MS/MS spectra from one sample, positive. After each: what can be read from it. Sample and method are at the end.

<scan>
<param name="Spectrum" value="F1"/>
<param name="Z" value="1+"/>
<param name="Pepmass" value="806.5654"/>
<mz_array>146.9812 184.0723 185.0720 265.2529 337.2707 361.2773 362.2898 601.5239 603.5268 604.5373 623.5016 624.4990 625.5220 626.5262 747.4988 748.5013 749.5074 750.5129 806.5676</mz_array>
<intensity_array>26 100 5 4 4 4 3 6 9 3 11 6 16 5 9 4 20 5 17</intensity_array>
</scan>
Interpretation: Fragment formulas: 749.5074 C43H74O8P+, 747.4988 C43H72O8P+, 625.5220 C41H69O4+. C46H81NO8P+; most likely C46H80NO8P as [M+H]+. No structure assigned. RT 9.1 min.

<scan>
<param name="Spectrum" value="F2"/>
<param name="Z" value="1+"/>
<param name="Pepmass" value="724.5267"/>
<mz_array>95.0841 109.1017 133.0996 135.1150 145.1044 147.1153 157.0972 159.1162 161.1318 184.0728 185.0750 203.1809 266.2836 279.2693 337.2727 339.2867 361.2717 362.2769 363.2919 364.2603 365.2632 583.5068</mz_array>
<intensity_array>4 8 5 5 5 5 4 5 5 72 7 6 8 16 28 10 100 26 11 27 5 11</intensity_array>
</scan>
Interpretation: Composition C41H75NO7P+; not identified further. Likely class: Glycerophospholipids. RT 9.0 min.

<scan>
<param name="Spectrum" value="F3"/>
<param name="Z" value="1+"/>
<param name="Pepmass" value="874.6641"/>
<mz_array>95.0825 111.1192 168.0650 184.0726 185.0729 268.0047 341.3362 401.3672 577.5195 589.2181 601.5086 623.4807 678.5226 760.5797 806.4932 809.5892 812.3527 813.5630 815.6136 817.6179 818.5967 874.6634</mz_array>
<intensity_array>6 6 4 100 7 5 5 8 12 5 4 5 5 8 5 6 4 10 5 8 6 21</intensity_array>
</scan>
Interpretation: ether phosphatidylcholine; PC O-44:7; C52H92NO7P; [M+H]+. RT 8.9 min.

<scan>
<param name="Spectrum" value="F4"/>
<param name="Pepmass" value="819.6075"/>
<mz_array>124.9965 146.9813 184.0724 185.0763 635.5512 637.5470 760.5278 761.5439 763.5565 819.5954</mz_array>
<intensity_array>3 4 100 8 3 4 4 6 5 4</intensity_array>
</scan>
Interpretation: Not annotated. RT 9.2 min.

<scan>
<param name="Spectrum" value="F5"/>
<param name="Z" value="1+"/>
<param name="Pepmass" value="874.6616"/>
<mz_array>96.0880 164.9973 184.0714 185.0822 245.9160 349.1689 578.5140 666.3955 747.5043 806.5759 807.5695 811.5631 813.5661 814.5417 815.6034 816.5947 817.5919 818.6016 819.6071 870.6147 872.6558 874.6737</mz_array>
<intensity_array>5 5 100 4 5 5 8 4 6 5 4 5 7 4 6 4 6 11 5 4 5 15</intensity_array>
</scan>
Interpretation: Lipid: PC O-44:7 (C52H92NO7P, [M+H]+). Only the total of carbons and double bonds is known. RT 9.2 min.

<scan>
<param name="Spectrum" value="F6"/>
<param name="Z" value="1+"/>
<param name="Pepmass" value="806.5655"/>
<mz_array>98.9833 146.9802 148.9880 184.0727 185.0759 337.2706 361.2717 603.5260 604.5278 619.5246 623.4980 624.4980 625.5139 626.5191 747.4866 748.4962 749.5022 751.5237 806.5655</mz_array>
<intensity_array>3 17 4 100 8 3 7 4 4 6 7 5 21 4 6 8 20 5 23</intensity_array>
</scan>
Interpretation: C46H81NO8P+; most likely C46H80NO8P as [M+H]+. No structure assigned. RT 9.2 min.

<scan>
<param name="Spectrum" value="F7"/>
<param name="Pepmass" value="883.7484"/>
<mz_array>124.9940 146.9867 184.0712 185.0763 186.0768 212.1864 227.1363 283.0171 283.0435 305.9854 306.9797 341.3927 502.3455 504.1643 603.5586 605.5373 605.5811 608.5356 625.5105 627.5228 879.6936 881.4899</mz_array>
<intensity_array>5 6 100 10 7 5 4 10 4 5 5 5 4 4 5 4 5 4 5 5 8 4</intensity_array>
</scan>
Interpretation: Unknown. RT 9.3 min.

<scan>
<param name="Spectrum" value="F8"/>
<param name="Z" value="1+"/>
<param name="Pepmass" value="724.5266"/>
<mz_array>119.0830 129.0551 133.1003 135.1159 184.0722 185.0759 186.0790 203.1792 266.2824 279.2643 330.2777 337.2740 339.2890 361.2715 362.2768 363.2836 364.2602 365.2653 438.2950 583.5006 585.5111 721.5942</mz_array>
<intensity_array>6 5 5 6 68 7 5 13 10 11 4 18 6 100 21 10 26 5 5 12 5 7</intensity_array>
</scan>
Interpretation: Fragments: 361.2715 C23H37O3+, 337.2740 C21H37O3+. Composition C41H75NO7P+; not identified further. RT 8.9 min.

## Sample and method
Sample origin: Homo sapiens
Acquired on: maXis
Sample metadata: method: Bruker maXis Impact II, C18 reversed-phase LC-MS/MS; extract: ethyl acetate and methanol; material: sputum; clinical group: cystic fibrosis
Data set: Longitudinal CF Sputum Samples
